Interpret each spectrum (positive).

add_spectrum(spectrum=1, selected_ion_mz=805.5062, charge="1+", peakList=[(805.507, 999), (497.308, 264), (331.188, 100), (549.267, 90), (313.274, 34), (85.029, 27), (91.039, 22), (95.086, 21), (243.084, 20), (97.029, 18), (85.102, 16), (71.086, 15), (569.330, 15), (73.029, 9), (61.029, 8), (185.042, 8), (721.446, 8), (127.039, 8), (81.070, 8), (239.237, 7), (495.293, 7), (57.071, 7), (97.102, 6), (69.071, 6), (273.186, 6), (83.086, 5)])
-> C43H74NaO12+; most likely C43H74O12 as [M+Na]+. No structure assigned. Retention 11.1 min.
Assigned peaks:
- 71.086 C5H11+
- 85.029 C4H5O2+
- 85.102 C6H13+
- 91.039 C3H7O3+
- 95.086 C7H11+
- 97.029 C5H5O2+
- 243.084 C9H16NaO6+
- 313.274 C19H37O3+
- 331.188 C18H28NaO4+
- 497.308 C25H46NaO8+
- 569.330 C28H50NaO10+
- 805.507 C43H74NaO12+ (precursor)

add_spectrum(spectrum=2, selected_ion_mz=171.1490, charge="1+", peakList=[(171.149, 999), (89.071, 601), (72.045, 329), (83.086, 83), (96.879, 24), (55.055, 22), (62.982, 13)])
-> C9H19N2O+; most likely C9H18N2O as [M+H]+. No structure assigned. Retention 11.4 min.
Assigned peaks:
- 72.045 C3H6NO+ (loss of C6H13N)
- 83.086 C6H11+ (loss of C3H8N2O)
- 89.071 C3H9N2O+ (loss of C6H10)
- 171.149 C9H19N2O+ (precursor)
Ranked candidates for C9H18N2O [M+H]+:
- 3-Cyclohexyl-1,1-dimethylurea, CN(C)C(=O)NC1CCCCC1 (28%)
- none of these (72%)

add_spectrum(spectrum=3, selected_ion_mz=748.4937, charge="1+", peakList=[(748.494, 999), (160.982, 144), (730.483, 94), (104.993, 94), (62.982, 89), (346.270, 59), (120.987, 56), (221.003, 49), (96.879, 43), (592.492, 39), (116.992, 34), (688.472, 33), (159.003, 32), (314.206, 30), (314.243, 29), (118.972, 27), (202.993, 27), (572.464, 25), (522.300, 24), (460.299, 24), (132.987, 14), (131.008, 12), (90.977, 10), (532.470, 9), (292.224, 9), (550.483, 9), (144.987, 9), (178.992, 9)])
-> No annotation. Retention 11.6 min.

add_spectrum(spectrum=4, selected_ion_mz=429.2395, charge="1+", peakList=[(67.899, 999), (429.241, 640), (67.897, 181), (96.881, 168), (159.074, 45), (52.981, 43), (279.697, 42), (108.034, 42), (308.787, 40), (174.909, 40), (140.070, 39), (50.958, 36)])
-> No annotation. Retention 11.6 min.

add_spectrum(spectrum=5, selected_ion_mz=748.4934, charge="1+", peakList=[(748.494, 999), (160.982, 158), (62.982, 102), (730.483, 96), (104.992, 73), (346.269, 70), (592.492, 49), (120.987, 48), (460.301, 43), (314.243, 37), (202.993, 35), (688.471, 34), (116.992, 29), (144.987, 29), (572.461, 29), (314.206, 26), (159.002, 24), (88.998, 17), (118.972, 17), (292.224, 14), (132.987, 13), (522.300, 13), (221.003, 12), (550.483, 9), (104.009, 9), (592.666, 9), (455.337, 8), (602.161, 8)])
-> No annotation. Retention 11.7 min.

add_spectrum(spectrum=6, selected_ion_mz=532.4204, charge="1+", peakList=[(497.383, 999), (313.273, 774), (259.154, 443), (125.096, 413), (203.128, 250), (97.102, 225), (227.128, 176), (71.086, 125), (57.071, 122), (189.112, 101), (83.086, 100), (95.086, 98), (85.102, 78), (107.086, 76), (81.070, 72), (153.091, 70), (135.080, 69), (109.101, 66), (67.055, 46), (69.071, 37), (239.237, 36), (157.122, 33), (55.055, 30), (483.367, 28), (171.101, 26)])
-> C29H58NO7+; most likely C29H54O7 as [M+NH4]+. No structure assigned. Class: Glycerolipids. Retention 11.7 min.
Assigned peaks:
- 57.071 C4H9+
- 67.055 C5H7+
- 71.086 C5H11+
- 81.070 C6H9+
- 83.086 C6H11+
- 85.102 C6H13+
- 95.086 C7H11+
- 97.102 C7H13+
- 107.086 C8H11+
- 109.101 C8H13+
- 125.096 C8H13O+
- 135.080 C9H11O+
- 153.091 C9H13O2+
- 189.112 C9H17O4+
- 203.128 C10H19O4+
- 227.128 C12H19O4+
- 259.154 C13H23O5+
- 497.383 C29H53O6+ (loss of H2O + NH3)
Ranked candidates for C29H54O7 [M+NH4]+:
- CCCCCCCCCCCCCCCC(=O)OCC(CO)OC(=O)CCCCCCCC(=O)OC (in silico) (5%)
- CCCCCCCCCCCCCCCC(=O)OC(CO)COC(=O)CCCCCCCC(=O)OC (in silico) (5%)
- none of these (90%)

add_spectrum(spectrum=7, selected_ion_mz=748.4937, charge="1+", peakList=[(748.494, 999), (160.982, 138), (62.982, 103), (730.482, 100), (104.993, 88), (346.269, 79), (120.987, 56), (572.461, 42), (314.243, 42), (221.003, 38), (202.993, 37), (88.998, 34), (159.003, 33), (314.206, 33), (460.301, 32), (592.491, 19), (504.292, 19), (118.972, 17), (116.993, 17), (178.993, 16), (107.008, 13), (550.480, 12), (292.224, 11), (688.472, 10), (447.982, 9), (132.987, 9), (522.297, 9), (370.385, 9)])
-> Unknown. Retention 11.9 min.

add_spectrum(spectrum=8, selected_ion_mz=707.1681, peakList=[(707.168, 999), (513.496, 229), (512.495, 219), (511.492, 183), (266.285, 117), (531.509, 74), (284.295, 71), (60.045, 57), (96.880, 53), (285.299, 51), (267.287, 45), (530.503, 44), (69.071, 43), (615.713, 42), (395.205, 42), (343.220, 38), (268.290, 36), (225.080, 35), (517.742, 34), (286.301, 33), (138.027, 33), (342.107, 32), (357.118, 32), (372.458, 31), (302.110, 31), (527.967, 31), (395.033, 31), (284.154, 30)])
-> No confident match or formula. Retention 11.9 min.

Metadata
Source given for the study: environmental samples
MS platform: QExactive+
Material: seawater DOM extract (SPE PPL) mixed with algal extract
Treatment: DOM plus high algal extract (45 ug)
Data set: DOM LCMS Interlab Ring Trial - Lab 9
Tags: Interlab DOM LCMS ring trial
